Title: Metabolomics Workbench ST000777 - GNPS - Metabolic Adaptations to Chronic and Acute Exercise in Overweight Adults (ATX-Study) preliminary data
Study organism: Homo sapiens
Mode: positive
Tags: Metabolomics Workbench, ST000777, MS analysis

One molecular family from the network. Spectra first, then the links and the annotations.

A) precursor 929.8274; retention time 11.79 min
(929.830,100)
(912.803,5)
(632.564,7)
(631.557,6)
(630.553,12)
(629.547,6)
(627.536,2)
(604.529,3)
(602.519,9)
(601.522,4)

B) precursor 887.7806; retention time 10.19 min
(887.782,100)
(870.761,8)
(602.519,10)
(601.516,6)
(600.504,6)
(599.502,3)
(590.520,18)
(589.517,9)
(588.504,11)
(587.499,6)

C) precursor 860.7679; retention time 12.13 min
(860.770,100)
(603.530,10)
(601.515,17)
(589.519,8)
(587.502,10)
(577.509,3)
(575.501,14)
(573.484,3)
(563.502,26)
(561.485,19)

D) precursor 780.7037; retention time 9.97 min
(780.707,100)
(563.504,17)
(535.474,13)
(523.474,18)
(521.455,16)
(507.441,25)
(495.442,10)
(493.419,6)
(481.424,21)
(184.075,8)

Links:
C to B: +27.013, +CHN
D to C: +80.064, +C6H8
B to A: +42.047, +C3H6

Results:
C: [M+NH4]+ of TG 51:3, C54H98O6 (rule-based lipid annotation).
B: Ion formula probably C55H103N2O6+. Another ion of the same compound would help confirm this.
D: Precursor ion composition C48H94NO6+; no structure assigned.
A: Level 4: C58H105NO6 | [M+NH4]+.
